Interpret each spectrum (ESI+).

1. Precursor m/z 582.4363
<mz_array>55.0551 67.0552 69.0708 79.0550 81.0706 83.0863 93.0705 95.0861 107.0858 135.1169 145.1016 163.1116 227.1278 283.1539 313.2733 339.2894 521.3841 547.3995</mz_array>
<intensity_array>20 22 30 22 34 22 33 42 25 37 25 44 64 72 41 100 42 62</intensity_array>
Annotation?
Ion C33H60NO7+, likely [M+NH4]+ of C33H56O7; structure open. Energy setting: 27.5.
Peaks: m/z 55.0551 C4H7+; m/z 67.0552 C5H7+; m/z 69.0708 C5H9+; m/z 79.0550 C6H7+; m/z 81.0706 C6H9+; m/z 83.0863 C6H11+; m/z 93.0705 C7H9+; m/z 95.0861 C7H11+; m/z 107.0858 C8H11+; m/z 135.1169 C10H15+; m/z 145.1016 C11H13+; m/z 163.1116 C11H15O+; m/z 227.1278 C12H19O4+; m/z 283.1539 C15H23O5+; m/z 339.2894 C21H39O3+; m/z 521.3841 C31H53O6+ loss of C2H7NO; m/z 547.3995 C33H55O6+ loss of H2O + NH3

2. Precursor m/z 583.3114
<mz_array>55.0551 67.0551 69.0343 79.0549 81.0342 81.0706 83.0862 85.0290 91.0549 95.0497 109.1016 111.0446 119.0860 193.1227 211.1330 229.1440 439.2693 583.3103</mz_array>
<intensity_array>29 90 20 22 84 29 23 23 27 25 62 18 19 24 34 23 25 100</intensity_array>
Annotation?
The ion is C30H47O11+. Energy setting: 27.5.
Peaks: m/z 55.0551 C4H7+; m/z 67.0551 C5H7+; m/z 69.0343 C4H5O+; m/z 79.0549 C6H7+; m/z 81.0342 C5H5O+; m/z 81.0706 C6H9+; m/z 83.0862 C6H11+; m/z 85.0290 C4H5O2+; m/z 91.0549 C7H7+; m/z 95.0497 C6H7O+; m/z 109.1016 C8H13+; m/z 111.0446 C6H7O2+; m/z 119.0860 C9H11+; m/z 193.1227 C12H17O2+; m/z 211.1330 C12H19O3+; m/z 229.1440 C12H21O4+; m/z 439.2693 C24H39O7+ loss of C6H8O4; m/z 583.3103 precursor

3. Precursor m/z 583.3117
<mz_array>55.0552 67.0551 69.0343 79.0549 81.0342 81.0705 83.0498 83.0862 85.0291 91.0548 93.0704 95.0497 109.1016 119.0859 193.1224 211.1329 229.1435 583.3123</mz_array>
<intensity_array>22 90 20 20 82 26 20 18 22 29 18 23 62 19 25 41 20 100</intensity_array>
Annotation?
The ion is C30H47O11+. Energy setting: 27.5.
Peaks: m/z 55.0552 C4H7+; m/z 67.0551 C5H7+; m/z 69.0343 C4H5O+; m/z 79.0549 C6H7+; m/z 81.0342 C5H5O+; m/z 81.0705 C6H9+; m/z 83.0498 C5H7O+; m/z 83.0862 C6H11+; m/z 85.0291 C4H5O2+; m/z 91.0548 C7H7+; m/z 93.0704 C7H9+; m/z 95.0497 C6H7O+; m/z 109.1016 C8H13+; m/z 119.0859 C9H11+; m/z 193.1224 C12H17O2+; m/z 211.1329 C12H19O3+; m/z 229.1435 C12H21O4+; m/z 583.3123 precursor

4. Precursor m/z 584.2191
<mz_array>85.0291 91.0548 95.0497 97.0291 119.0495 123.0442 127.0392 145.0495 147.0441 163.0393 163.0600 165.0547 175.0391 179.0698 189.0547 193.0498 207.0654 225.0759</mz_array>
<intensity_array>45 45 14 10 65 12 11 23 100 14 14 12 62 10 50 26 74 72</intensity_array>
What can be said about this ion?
The ion is C23H38NO16+. Likely class: Prenol lipids. Energy setting: 27.5.
Peaks: m/z 85.0291 C4H5O2+; m/z 91.0548 C7H7+; m/z 95.0497 C6H7O+; m/z 97.0291 C5H5O2+; m/z 119.0495 C8H7O+; m/z 123.0442 C7H7O2+; m/z 127.0392 C6H7O3+; m/z 145.0495 C6H9O4+; m/z 147.0441 C9H7O2+; m/z 163.0393 C9H7O3+; m/z 163.0600 C6H11O5+; m/z 165.0547 C9H9O3+; m/z 175.0391 C10H7O3+; m/z 179.0698 C10H11O3+; m/z 189.0547 C11H9O3+; m/z 193.0498 C10H9O4+; m/z 207.0654 C11H11O4+; m/z 225.0759 C11H13O5+

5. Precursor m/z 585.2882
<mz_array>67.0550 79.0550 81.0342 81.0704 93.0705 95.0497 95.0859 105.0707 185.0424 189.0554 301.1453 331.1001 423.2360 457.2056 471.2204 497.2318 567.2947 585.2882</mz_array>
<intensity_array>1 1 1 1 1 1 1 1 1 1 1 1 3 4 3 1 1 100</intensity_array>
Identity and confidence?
Ion C27H46NaO12+, likely [M+Na]+ of C27H46O12; structure open. Energy setting: 27.5.
Peaks: m/z 67.0550 C5H7+; m/z 79.0550 C6H7+; m/z 81.0342 C5H5O+; m/z 81.0704 C6H9+; m/z 93.0705 C7H9+; m/z 95.0497 C6H7O+; m/z 95.0859 C7H11+; m/z 105.0707 C8H9+; m/z 185.0424 C6H10NaO5+; m/z 189.0554 C11H9O3+; m/z 331.1001 C12H20NaO9+; m/z 423.2360 C21H36NaO7+ loss of C6H10O5; m/z 457.2056 C20H34NaO10+ loss of C7H12O2; m/z 471.2204 C21H36NaO10+ loss of C6H10O2; m/z 585.2882 precursor

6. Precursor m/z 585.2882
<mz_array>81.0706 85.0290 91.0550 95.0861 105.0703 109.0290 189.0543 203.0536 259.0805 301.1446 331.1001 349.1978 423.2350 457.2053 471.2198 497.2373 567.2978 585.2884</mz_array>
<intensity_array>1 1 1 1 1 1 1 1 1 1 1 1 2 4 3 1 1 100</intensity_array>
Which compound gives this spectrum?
Ion C27H46NaO12+, likely [M+Na]+ of C27H46O12; structure open. Energy setting: 27.5.
Peaks: m/z 81.0706 C6H9+; m/z 85.0290 C4H5O2+; m/z 91.0550 C7H7+; m/z 95.0861 C7H11+; m/z 105.0703 C8H9+; m/z 109.0290 C6H5O2+; m/z 189.0543 C11H9O3+; m/z 203.0536 C6H12NaO6+; m/z 301.1446 C18H21O4+; m/z 331.1001 C12H20NaO9+; m/z 423.2350 C21H36NaO7+ loss of C6H10O5; m/z 457.2053 C20H34NaO10+ loss of C7H12O2; m/z 471.2198 C21H36NaO10+ loss of C6H10O2; m/z 497.2373 C23H38NaO10+ loss of C4H8O2; m/z 585.2884 precursor

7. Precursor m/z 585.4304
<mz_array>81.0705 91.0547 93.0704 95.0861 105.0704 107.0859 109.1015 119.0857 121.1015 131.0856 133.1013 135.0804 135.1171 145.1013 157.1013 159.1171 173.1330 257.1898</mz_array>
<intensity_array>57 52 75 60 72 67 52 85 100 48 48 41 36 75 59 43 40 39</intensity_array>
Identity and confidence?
Formula C40H56O3, ion [M+H]+. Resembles Antheraxanthin (CC(C=CC=C(C)C=CC1=C(C)CC(O)CC1(C)C)=CC=CC=C(C)C=CC=C(C)C=CC12OC1(C)CC(O)CC2(C)C) but not peak for peak; possibly an isomer. Energy setting: 27.5.
Peaks: m/z 93.0704 C7H9+; m/z 95.0861 C7H11+; m/z 105.0704 C8H9+; m/z 107.0859 C8H11+; m/z 109.1015 C8H13+; m/z 119.0857 C9H11+; m/z 121.1015 C9H13+; m/z 131.0856 C10H11+; m/z 133.1013 C10H13+; m/z 135.1171 C10H15+; m/z 145.1013 C11H13+; m/z 157.1013 C12H13+; m/z 159.1171 C12H15+; m/z 173.1330 C13H17+

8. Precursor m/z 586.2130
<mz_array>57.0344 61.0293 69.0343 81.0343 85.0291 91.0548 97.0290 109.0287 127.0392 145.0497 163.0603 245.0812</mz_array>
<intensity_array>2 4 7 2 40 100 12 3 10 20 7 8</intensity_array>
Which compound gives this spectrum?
Ion C26H36NO14+, likely [M+NH4]+ of C26H32O14; structure open. Energy setting: 27.5.
Peaks: m/z 69.0343 C4H5O+; m/z 85.0291 C4H5O2+; m/z 91.0548 C7H7+; m/z 97.0290 C5H5O2+; m/z 127.0392 C6H7O3+; m/z 145.0497 C6H9O4+; m/z 163.0603 C6H11O5+; m/z 245.0812 C14H13O4+

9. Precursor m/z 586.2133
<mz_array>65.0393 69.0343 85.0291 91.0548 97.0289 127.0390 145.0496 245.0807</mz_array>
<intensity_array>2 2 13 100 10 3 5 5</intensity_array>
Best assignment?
Ion C26H36NO14+, likely [M+NH4]+ of C26H32O14; structure open. Energy setting: 27.5.
Peaks: m/z 85.0291 C4H5O2+; m/z 91.0548 C7H7+; m/z 97.0289 C5H5O2+; m/z 145.0496 C6H9O4+; m/z 245.0807 C14H13O4+

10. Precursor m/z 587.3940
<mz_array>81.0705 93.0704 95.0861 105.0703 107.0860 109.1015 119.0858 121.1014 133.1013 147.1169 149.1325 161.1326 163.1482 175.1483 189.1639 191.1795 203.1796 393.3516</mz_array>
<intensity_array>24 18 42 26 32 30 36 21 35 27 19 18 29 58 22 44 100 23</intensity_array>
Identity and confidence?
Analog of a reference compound (CC(=O)OCC1(C)C(OC(C)=O)CCC2(C)CC3CCC4=C(CC(=O)C5C4(C)CCC(OC(C)=O)C5(C)C)CC3(C)CC21); mass difference -12.0000, -C. That gives C35H54O7 ([M+H]+). The scaffold is a hypothesis. Energy setting: 27.5.
Peaks: m/z 81.0705 C6H9+; m/z 93.0704 C7H9+; m/z 95.0861 C7H11+; m/z 105.0703 C8H9+; m/z 107.0860 C8H11+; m/z 109.1015 C8H13+; m/z 119.0858 C9H11+; m/z 121.1014 C9H13+; m/z 133.1013 C10H13+; m/z 147.1169 C11H15+; m/z 149.1325 C11H17+; m/z 161.1326 C12H17+; m/z 163.1482 C12H19+; m/z 175.1483 C13H19+; m/z 189.1639 C14H21+; m/z 191.1795 C14H23+; m/z 203.1796 C15H23+; m/z 393.3516 C29H45+ loss of C6H10O7

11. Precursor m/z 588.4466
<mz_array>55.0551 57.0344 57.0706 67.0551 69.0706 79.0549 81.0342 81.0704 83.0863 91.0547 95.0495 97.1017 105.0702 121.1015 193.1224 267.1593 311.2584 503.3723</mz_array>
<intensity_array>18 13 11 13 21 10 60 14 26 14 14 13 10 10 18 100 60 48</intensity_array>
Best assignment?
Ion C32H62NO8+, likely [M+NH4]+ of C32H58O8; structure open. Energy setting: 27.5.
Peaks: m/z 55.0551 C4H7+; m/z 57.0344 C3H5O+; m/z 57.0706 C4H9+; m/z 67.0551 C5H7+; m/z 69.0706 C5H9+; m/z 79.0549 C6H7+; m/z 81.0342 C5H5O+; m/z 81.0704 C6H9+; m/z 83.0863 C6H11+; m/z 91.0547 C7H7+; m/z 95.0495 C6H7O+; m/z 97.1017 C7H13+; m/z 105.0702 C8H9+; m/z 121.1015 C9H13+; m/z 193.1224 C12H17O2+; m/z 267.1593 C15H23O4+; m/z 311.2584 C19H35O3+

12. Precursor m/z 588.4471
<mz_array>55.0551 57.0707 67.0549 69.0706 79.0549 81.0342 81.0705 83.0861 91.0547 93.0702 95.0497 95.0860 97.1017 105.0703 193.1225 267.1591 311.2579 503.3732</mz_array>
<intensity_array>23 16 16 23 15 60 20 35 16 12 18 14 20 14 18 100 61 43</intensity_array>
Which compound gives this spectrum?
Ion C32H62NO8+, likely [M+NH4]+ of C32H58O8; structure open. Energy setting: 27.5.
Peaks: m/z 55.0551 C4H7+; m/z 57.0707 C4H9+; m/z 67.0549 C5H7+; m/z 69.0706 C5H9+; m/z 79.0549 C6H7+; m/z 81.0342 C5H5O+; m/z 81.0705 C6H9+; m/z 83.0861 C6H11+; m/z 91.0547 C7H7+; m/z 93.0702 C7H9+; m/z 95.0497 C6H7O+; m/z 95.0860 C7H11+; m/z 97.1017 C7H13+; m/z 105.0703 C8H9+; m/z 193.1225 C12H17O2+; m/z 267.1591 C15H23O4+; m/z 311.2579 C19H35O3+; m/z 503.3732 C31H51O5+ loss of CH11NO3

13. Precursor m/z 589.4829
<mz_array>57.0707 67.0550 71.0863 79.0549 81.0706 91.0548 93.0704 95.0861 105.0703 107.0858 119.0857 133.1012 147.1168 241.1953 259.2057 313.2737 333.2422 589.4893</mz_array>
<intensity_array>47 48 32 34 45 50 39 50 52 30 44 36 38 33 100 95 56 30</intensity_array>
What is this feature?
Ion C37H65O5+, likely [M+H]+ of C37H64O5; structure open. Likely class: Glycerolipids. Energy setting: 27.5.
Peaks: m/z 57.0707 C4H9+; m/z 67.0550 C5H7+; m/z 71.0863 C5H11+; m/z 79.0549 C6H7+; m/z 81.0706 C6H9+; m/z 91.0548 C7H7+; m/z 93.0704 C7H9+; m/z 95.0861 C7H11+; m/z 105.0703 C8H9+; m/z 107.0858 C8H11+; m/z 119.0857 C9H11+; m/z 133.1012 C10H13+; m/z 147.1168 C11H15+; m/z 241.1953 C18H25+; m/z 259.2057 C18H27O+; m/z 313.2737 C19H37O3+; m/z 333.2422 C21H33O3+; m/z 589.4893 precursor

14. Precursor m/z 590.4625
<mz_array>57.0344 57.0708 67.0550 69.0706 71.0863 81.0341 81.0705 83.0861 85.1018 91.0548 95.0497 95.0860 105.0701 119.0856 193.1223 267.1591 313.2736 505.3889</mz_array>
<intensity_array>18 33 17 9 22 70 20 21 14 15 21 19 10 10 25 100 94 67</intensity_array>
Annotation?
Ion C32H64NO8+, likely [M+NH4]+ of C32H60O8; structure open. Energy setting: 27.5.
Peaks: m/z 57.0344 C3H5O+; m/z 57.0708 C4H9+; m/z 67.0550 C5H7+; m/z 69.0706 C5H9+; m/z 71.0863 C5H11+; m/z 81.0341 C5H5O+; m/z 81.0705 C6H9+; m/z 83.0861 C6H11+; m/z 85.1018 C6H13+; m/z 91.0548 C7H7+; m/z 95.0497 C6H7O+; m/z 95.0860 C7H11+; m/z 105.0701 C8H9+; m/z 119.0856 C9H11+; m/z 193.1223 C12H17O2+; m/z 267.1591 C15H23O4+; m/z 313.2736 C19H37O3+; m/z 505.3889 C31H53O5+ loss of CH11NO3

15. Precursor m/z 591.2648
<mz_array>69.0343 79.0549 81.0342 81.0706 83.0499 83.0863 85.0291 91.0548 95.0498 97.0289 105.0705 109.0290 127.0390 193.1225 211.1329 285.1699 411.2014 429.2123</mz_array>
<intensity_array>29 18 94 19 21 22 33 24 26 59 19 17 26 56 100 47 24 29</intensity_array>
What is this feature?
The ion is C27H43O14+. Energy setting: 27.5.
Peaks: m/z 69.0343 C4H5O+; m/z 79.0549 C6H7+; m/z 81.0342 C5H5O+; m/z 81.0706 C6H9+; m/z 83.0499 C5H7O+; m/z 83.0863 C6H11+; m/z 85.0291 C4H5O2+; m/z 91.0548 C7H7+; m/z 95.0498 C6H7O+; m/z 97.0289 C5H5O2+; m/z 105.0705 C8H9+; m/z 109.0290 C6H5O2+; m/z 127.0390 C6H7O3+; m/z 193.1225 C12H17O2+; m/z 211.1329 C12H19O3+; m/z 285.1699 C15H25O5+; m/z 411.2014 C21H31O8+ loss of C6H12O6; m/z 429.2123 C21H33O9+ loss of C6H10O5

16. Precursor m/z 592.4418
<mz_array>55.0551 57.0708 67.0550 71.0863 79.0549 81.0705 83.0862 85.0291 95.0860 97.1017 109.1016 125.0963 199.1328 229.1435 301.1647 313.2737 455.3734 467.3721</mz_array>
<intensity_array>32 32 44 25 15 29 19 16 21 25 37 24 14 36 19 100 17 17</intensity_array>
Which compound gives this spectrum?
Ion C31H62NO9+, likely [M+NH4]+ of C31H58O9; structure open. Energy setting: 27.5.
Peaks: m/z 55.0551 C4H7+; m/z 57.0708 C4H9+; m/z 67.0550 C5H7+; m/z 71.0863 C5H11+; m/z 79.0549 C6H7+; m/z 81.0705 C6H9+; m/z 83.0862 C6H11+; m/z 85.0291 C4H5O2+; m/z 95.0860 C7H11+; m/z 97.1017 C7H13+; m/z 109.1016 C8H13+; m/z 125.0963 C8H13O+; m/z 199.1328 C11H19O3+; m/z 229.1435 C12H21O4+; m/z 301.1647 C15H25O6+; m/z 313.2737 C19H37O3+; m/z 455.3734 C27H51O5+ loss of C4H11NO4

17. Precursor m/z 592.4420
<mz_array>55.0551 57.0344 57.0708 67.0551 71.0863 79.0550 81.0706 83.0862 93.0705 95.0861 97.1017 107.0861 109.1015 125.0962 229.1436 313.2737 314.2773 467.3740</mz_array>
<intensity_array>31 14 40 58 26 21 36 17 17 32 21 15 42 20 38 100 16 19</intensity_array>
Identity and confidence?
Ion C31H62NO9+, likely [M+NH4]+ of C31H58O9; structure open. Energy setting: 27.5.
Peaks: m/z 55.0551 C4H7+; m/z 57.0344 C3H5O+; m/z 57.0708 C4H9+; m/z 67.0551 C5H7+; m/z 71.0863 C5H11+; m/z 79.0550 C6H7+; m/z 81.0706 C6H9+; m/z 83.0862 C6H11+; m/z 93.0705 C7H9+; m/z 95.0861 C7H11+; m/z 97.1017 C7H13+; m/z 107.0861 C8H11+; m/z 109.1015 C8H13+; m/z 125.0962 C8H13O+; m/z 229.1436 C12H21O4+; m/z 313.2737 C19H37O3+; m/z 467.3740 C28H51O5+ loss of C3H11NO4

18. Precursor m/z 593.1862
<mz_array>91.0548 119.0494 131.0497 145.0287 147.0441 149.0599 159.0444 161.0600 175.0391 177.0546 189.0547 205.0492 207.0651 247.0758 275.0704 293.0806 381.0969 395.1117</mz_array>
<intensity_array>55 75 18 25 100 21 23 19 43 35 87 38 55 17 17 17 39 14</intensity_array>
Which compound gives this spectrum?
The ion is C28H33O14+. Likely class: Prenol lipids. Energy setting: 27.5.
Peaks: m/z 91.0548 C7H7+; m/z 119.0494 C8H7O+; m/z 131.0497 C9H7O+; m/z 145.0287 C9H5O2+; m/z 147.0441 C9H7O2+; m/z 149.0599 C9H9O2+; m/z 159.0444 C10H7O2+; m/z 161.0600 C10H9O2+; m/z 175.0391 C10H7O3+; m/z 177.0546 C10H9O3+; m/z 189.0547 C11H9O3+; m/z 205.0492 C11H9O4+; m/z 207.0651 C11H11O4+; m/z 247.0758 C17H11O2+; m/z 275.0704 C18H11O3+; m/z 293.0806 C18H13O4+; m/z 381.0969 C21H17O7+

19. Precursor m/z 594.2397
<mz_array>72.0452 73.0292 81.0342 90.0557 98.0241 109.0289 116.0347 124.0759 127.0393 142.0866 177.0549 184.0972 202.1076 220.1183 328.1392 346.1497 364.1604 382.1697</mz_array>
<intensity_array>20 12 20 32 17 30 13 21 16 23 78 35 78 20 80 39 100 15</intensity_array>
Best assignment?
Tentative composition C25H40NO15+. Energy setting: 27.5.
Peaks: m/z 73.0292 C3H5O2+; m/z 81.0342 C5H5O+; m/z 109.0289 C6H5O2+; m/z 127.0393 C6H7O3+; m/z 177.0549 C10H9O3+; m/z 184.0972 C9H14NO3+; m/z 202.1076 C9H16NO4+; m/z 220.1183 C9H18NO5+; m/z 328.1392 C15H22NO7+; m/z 346.1497 C15H24NO8+; m/z 364.1604 C15H26NO9+

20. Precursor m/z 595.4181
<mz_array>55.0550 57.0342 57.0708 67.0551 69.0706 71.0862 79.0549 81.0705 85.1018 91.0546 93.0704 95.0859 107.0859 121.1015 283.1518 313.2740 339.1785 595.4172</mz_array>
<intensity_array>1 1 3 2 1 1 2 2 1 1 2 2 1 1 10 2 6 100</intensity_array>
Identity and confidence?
Ion C32H60NaO8+, likely [M+Na]+ of C32H60O8; structure open. Energy setting: 27.5.
Peaks: m/z 55.0550 C4H7+; m/z 57.0342 C3H5O+; m/z 57.0708 C4H9+; m/z 67.0551 C5H7+; m/z 69.0706 C5H9+; m/z 71.0862 C5H11+; m/z 79.0549 C6H7+; m/z 81.0705 C6H9+; m/z 85.1018 C6H13+; m/z 91.0546 C7H7+; m/z 93.0704 C7H9+; m/z 95.0859 C7H11+; m/z 107.0859 C8H11+; m/z 121.1015 C9H13+; m/z 283.1518 C13H24NaO5+; m/z 313.2740 C19H37O3+; m/z 339.1785 C16H28NaO6+; m/z 595.4172 precursor

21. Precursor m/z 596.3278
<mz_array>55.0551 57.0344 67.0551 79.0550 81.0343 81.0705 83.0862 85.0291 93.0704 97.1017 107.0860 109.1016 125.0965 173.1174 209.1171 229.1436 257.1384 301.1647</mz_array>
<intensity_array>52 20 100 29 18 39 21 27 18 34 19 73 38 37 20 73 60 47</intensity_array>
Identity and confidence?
Ion C27H50NO13+, likely [M+NH4]+ of C27H46O13; structure open. Energy setting: 27.5.
Peaks: m/z 55.0551 C4H7+; m/z 57.0344 C3H5O+; m/z 67.0551 C5H7+; m/z 79.0550 C6H7+; m/z 81.0343 C5H5O+; m/z 81.0705 C6H9+; m/z 83.0862 C6H11+; m/z 85.0291 C4H5O2+; m/z 93.0704 C7H9+; m/z 97.1017 C7H13+; m/z 107.0860 C8H11+; m/z 109.1016 C8H13+; m/z 125.0965 C8H13O+; m/z 173.1174 C9H17O3+; m/z 209.1171 C12H17O3+; m/z 229.1436 C12H21O4+; m/z 257.1384 C13H21O5+; m/z 301.1647 C15H25O6+

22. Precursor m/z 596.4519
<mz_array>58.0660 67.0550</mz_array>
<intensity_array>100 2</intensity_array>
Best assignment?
Unknown. Energy setting: 27.5.

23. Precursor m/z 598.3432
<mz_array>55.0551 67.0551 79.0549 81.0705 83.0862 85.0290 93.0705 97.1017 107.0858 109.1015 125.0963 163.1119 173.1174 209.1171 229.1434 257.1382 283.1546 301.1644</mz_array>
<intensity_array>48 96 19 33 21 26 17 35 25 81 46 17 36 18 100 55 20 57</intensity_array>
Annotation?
Ion C27H52NO13+, likely [M+NH4]+ of C27H48O13; structure open. Energy setting: 27.5.
Peaks: m/z 55.0551 C4H7+; m/z 67.0551 C5H7+; m/z 79.0549 C6H7+; m/z 81.0705 C6H9+; m/z 83.0862 C6H11+; m/z 85.0290 C4H5O2+; m/z 93.0705 C7H9+; m/z 97.1017 C7H13+; m/z 107.0858 C8H11+; m/z 109.1015 C8H13+; m/z 125.0963 C8H13O+; m/z 163.1119 C11H15O+; m/z 173.1174 C9H17O3+; m/z 209.1171 C12H17O3+; m/z 229.1434 C12H21O4+; m/z 257.1382 C13H21O5+; m/z 283.1546 C15H23O5+; m/z 301.1644 C15H25O6+

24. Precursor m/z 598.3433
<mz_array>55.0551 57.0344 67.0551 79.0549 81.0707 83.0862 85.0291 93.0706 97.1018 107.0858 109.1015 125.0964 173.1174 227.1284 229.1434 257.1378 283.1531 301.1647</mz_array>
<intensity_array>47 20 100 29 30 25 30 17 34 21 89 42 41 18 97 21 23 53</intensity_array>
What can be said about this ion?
Ion C27H52NO13+, likely [M+NH4]+ of C27H48O13; structure open. Energy setting: 27.5.
Peaks: m/z 55.0551 C4H7+; m/z 57.0344 C3H5O+; m/z 67.0551 C5H7+; m/z 79.0549 C6H7+; m/z 81.0707 C6H9+; m/z 83.0862 C6H11+; m/z 85.0291 C4H5O2+; m/z 93.0706 C7H9+; m/z 97.1018 C7H13+; m/z 107.0858 C8H11+; m/z 109.1015 C8H13+; m/z 125.0964 C8H13O+; m/z 173.1174 C9H17O3+; m/z 227.1284 C12H19O4+; m/z 229.1434 C12H21O4+; m/z 301.1647 C15H25O6+

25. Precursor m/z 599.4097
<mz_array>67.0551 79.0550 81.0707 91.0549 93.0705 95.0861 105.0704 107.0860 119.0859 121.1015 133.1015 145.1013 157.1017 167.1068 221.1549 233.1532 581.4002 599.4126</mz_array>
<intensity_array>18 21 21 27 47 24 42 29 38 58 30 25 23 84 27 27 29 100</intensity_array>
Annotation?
The ion is C40H55O4+. Likely class: Prenol lipids. Energy setting: 27.5.
Peaks: m/z 67.0551 C5H7+; m/z 79.0550 C6H7+; m/z 81.0707 C6H9+; m/z 91.0549 C7H7+; m/z 93.0705 C7H9+; m/z 95.0861 C7H11+; m/z 105.0704 C8H9+; m/z 107.0860 C8H11+; m/z 119.0859 C9H11+; m/z 121.1015 C9H13+; m/z 133.1015 C10H13+; m/z 145.1013 C11H13+; m/z 157.1017 C12H13+; m/z 167.1068 C10H15O2+; m/z 221.1549 C14H21O2+; m/z 233.1532 C15H21O2+; m/z 581.4002 C40H53O3+ loss of H2O; m/z 599.4126 precursor

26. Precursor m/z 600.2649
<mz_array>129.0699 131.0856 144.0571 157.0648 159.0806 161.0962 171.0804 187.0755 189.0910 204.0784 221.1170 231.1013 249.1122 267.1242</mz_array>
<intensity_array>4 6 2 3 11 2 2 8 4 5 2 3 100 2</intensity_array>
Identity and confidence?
Ion C28H42NO13+, likely [M+NH4]+ of C28H38O13; structure open. Likely class: Lignan glycosides. Energy setting: 27.5.
Possible structures for C28H38O13 [M+NH4]+ (probability): Lyoniresinol 9'-glucoside, COc1cc(C2c3c(cc(OC)c(O)c3OC)CC(CO)C2COC2OC(CO)C(O)C(O)C2O)cc(OC)c1O (0.26); Lyoniresinol 9-glucoside, COc1cc(C2c3c(cc(OC)c(O)c3OC)CC(COC3OC(CO)C(O)C(O)C3O)C2CO)cc(OC)c1O (0.07); none of these (0.67)
Peaks: m/z 129.0699 C10H9+; m/z 131.0856 C10H11+; m/z 159.0806 C11H11O+; m/z 187.0755 C12H11O2+; m/z 249.1122 C14H17O4+

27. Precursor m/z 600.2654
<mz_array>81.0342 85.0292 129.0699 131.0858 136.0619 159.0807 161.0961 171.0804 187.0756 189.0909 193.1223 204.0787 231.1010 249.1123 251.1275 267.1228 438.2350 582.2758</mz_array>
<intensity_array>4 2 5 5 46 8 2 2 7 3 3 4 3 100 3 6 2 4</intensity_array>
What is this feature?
Ion C28H42NO13+, likely [M+NH4]+ of C28H38O13; structure open. Likely class: Lignan glycosides. Energy setting: 27.5.
Possible structures for C28H38O13 [M+NH4]+ (probability): Lyoniresinol 9'-glucoside, COc1cc(C2c3c(cc(OC)c(O)c3OC)CC(CO)C2COC2OC(CO)C(O)C(O)C2O)cc(OC)c1O (0.26); Lyoniresinol 9-glucoside, COc1cc(C2c3c(cc(OC)c(O)c3OC)CC(COC3OC(CO)C(O)C(O)C3O)C2CO)cc(OC)c1O (0.07); none of these (0.67)
Peaks: m/z 81.0342 C5H5O+; m/z 129.0699 C10H9+; m/z 131.0858 C10H11+; m/z 159.0807 C11H11O+; m/z 187.0756 C12H11O2+; m/z 249.1123 C14H17O4+; m/z 267.1228 C14H19O5+

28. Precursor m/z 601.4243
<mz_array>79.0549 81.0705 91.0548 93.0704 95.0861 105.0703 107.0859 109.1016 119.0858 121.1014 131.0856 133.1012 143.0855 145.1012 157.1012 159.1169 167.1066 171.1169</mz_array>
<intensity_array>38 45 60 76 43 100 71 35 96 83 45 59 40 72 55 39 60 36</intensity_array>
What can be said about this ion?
The ion is C40H57O4+. Likely class: Prenol lipids. Energy setting: 27.5.
Peaks: m/z 79.0549 C6H7+; m/z 81.0705 C6H9+; m/z 91.0548 C7H7+; m/z 93.0704 C7H9+; m/z 95.0861 C7H11+; m/z 105.0703 C8H9+; m/z 107.0859 C8H11+; m/z 109.1016 C8H13+; m/z 119.0858 C9H11+; m/z 121.1014 C9H13+; m/z 131.0856 C10H11+; m/z 133.1012 C10H13+; m/z 143.0855 C11H11+; m/z 145.1012 C11H13+; m/z 157.1012 C12H13+; m/z 159.1169 C12H15+; m/z 167.1066 C10H15O2+; m/z 171.1169 C13H15+

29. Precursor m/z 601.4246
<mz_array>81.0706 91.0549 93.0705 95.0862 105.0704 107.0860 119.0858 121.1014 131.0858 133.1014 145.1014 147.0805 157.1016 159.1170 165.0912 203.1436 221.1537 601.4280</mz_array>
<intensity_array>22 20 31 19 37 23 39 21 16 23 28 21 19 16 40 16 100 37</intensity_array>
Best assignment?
The ion is C40H57O4+. Likely class: Prenol lipids. Energy setting: 27.5.
Peaks: m/z 81.0706 C6H9+; m/z 91.0549 C7H7+; m/z 93.0705 C7H9+; m/z 95.0862 C7H11+; m/z 105.0704 C8H9+; m/z 107.0860 C8H11+; m/z 119.0858 C9H11+; m/z 121.1014 C9H13+; m/z 131.0858 C10H11+; m/z 133.1014 C10H13+; m/z 145.1014 C11H13+; m/z 147.0805 C10H11O+; m/z 157.1016 C12H13+; m/z 159.1170 C12H15+; m/z 165.0912 C10H13O2+; m/z 203.1436 C14H19O+; m/z 221.1537 C14H21O2+; m/z 601.4280 precursor

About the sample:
Organism listed for the study: Gardenia jasminoides
Acquired on: Q Exactive
Project: Reference metabolome of Gardenia jasminoides, several tissues, redundant spectra removed
